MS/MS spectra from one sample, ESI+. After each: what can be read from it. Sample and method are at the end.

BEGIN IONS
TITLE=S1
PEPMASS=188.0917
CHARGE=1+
82.0290 4
82.0653 2
83.0493 4 C5H7O+
84.0446 13 C4H6NO+
86.0602 16 C4H8NO+
86.0965 3
87.0442 2
96.0444 14 C5H6NO+ (loss of C3H8O3)
97.0285 3
98.0602 3
110.0601 4 C6H8NO+ (loss of C2H6O3)
111.0442 9 C6H7O2+ (loss of C2H7NO2)
114.0551 37 C5H8NO2+ (loss of C3H6O2)
126.0551 7 C6H8NO2+ (loss of C2H6O2)
128.0707 100 C6H10NO2+ (loss of C2H4O2)
129.0546 7 C6H9O3+ (loss of C2H5NO)
142.0500 2
142.0857 4
146.0813 68 C6H12NO3+ (loss of C2H2O)
156.0657 33 C7H10NO3+ (loss of CH4O)
170.0810 10 C8H12NO3+ (loss of H2O)
188.0926 16 precursor
END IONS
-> Formula only (level 4): C8H13NO4, [M+H]+. Observed at 1.3 min.

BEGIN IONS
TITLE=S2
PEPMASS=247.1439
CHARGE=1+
85.0286 3
86.0320 1
86.0964 1
91.0544 1
118.0649 4 C8H8N+ (*c1c[nH]c2ccccc12)
120.0810 2
144.0810 7 C10H10N+
146.0602 45 C9H8NO+
157.0764 1
159.0811 1
170.0602 2 C11H8NO+ (loss of C3H11NO)
173.0963 1
188.0708 100 C11H10NO2+ (loss of C3H9N)
203.0817 1
219.1490 2
229.0616 2
229.1014 3
229.1358 2
247.1453 46 precursor
END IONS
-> [M+H]+, C14H18N2O2, C[N+](C)(C)C(Cc1c[nH]c2ccccc12)C(=O)[O-], Hypaphorine [level 2]. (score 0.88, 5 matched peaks). Observed at 3.0 min.

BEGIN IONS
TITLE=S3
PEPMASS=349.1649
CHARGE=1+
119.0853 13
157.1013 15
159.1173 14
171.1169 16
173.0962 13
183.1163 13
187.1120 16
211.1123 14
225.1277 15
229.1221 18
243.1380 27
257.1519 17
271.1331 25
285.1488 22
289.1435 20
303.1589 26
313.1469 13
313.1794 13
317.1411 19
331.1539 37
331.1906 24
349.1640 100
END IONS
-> No confident match or formula. Observed at 7.0 min.

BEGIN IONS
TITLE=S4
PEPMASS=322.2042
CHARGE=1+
81.0701 4 C6H9+
85.1013 15 C6H13+
95.0856 3 C7H11+
99.1169 2
108.0114 4 C2H6NO2S+
109.1011 4 C8H13+
123.1165 2 C9H15+
126.0221 100 C2H8NO3S+
179.1800 1
197.1903 11 C13H25O+
259.1690 1
304.1969 1
305.1750 2
322.2053 3 precursor
END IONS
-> Level 2: Tau-C13:0 | C15H31NO4S | [M+H]+ | CCCCCCCCCCCCC(=O)NCCS(=O)(=O)O The spectrum does not place double bonds or branches. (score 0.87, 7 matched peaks). Observed at 9.2 min.

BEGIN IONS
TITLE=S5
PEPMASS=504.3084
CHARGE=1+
79.0545 22 C6H7+
81.0701 36 C6H9+
93.0700 34 C7H9+
95.0856 28 C7H11+
104.1070 26 C5H14NO+
107.0856 24 C8H11+
109.1013 20 C8H13+
121.1012 38 C9H13+
123.1170 15 C9H15+
131.0856 20 C10H11+
133.1013 23 C10H13+
135.1169 59 C10H15+
145.1013 21
147.1169 19 C11H15+
149.1326 44 C11H17+
159.1169 24 C12H15+
173.1327 23 C13H17+
184.0734 31 C5H15NO4P+
205.1952 16 C15H25+
215.1798 100 C16H23+
233.1902 77 C16H25O+
307.2262 20 C19H31O3+
END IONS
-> lysophosphatidylcholine; LPC 17:3; C25H46NO7P; [M+H]+. Observed at 9.5 min.

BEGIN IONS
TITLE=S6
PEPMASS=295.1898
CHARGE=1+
83.0857 11
85.0285 74 C4H5O2+
95.0856 6
101.0234 42 C4H5O3+
119.0856 8
121.1013 11 C9H13+
133.1012 15
137.0597 9
137.0960 6
139.1119 25 C9H15O+
147.1169 5
157.1016 5
161.0963 15
165.0547 12 C9H9O3+
175.1120 42 C12H15O+
179.1067 11 C11H15O2+
193.1224 35 C12H17O2+
203.1068 18
221.1175 100 C13H17O3+ (loss of C4H10O)
239.1279 19 C13H19O4+ (loss of C4H8)
277.1799 7
295.1910 17 precursor
END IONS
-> [M+H]+ of C17H26O4. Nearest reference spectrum 6-Gingerol, CCCCCC(O)CC(=O)CCc1ccc(O)c(OC)c1; the fit is partial, so an isomer is as likely. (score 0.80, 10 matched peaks). Observed at 9.6 min.

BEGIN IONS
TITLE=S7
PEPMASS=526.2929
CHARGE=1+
79.0544 24 C6H7+
81.0702 18 C6H9+
91.0543 30 C7H7+
93.0700 26 C7H9+
95.0492 10 C6H7O+
95.0856 16 C7H11+
102.0551 49 C4H8NO2+
105.0701 17 C8H9+
107.0857 15 C8H11+
109.1014 7 C8H13+
117.0700 12 C9H9+
119.0859 17 C9H11+
121.1014 10 C9H13+
131.0858 15 C10H11+
133.1013 13 C10H13+
145.1013 11
147.1173 8 C11H15+
159.1171 7 C12H15+
184.0737 16 C5H15NO4P+
385.2740 100 C25H37O3+
490.2498 50 C27H39O6P+•
526.3005 9
END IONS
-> Level 4: C27H45NO7P+. Observed at 9.9 min.

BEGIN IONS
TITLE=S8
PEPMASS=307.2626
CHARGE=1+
81.0701 92 C6H9+
83.0857 66 C6H11+
93.0699 39 C7H9+
95.0856 100 C7H11+
97.1013 51 C7H13+
107.0856 61 C8H11+
109.1012 94 C8H13+
111.1170 24 C8H15+
121.1011 57 C9H13+
123.1169 68 C9H15+
133.1013 21 C10H13+
135.1168 47 C10H15+
137.1324 39 C10H17+
149.1326 41 C11H17+
151.1478 26 C11H19+
163.1118 29 C11H15O+
163.1482 29 C12H19+
177.1639 23
207.2108 39
261.2580 47
289.2530 45 C20H33O+ (loss of H2O)
307.2594 30
END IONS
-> Level 3: C20H34O2 | [M+H]+ | FA 20:3 or isomer. Double-bond position and branching are not determined. Observed at 11.0 min.

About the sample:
Source given for the study: environmental samples
Mass spectrometer: Q Exactive
Study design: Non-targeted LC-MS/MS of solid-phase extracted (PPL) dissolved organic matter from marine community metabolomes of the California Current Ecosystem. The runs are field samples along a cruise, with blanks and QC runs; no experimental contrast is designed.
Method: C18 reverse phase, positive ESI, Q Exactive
Latitude and longitude as deposited: 34.85 N, 121.45 W
Material: seawater dissolved organic matter
Extract: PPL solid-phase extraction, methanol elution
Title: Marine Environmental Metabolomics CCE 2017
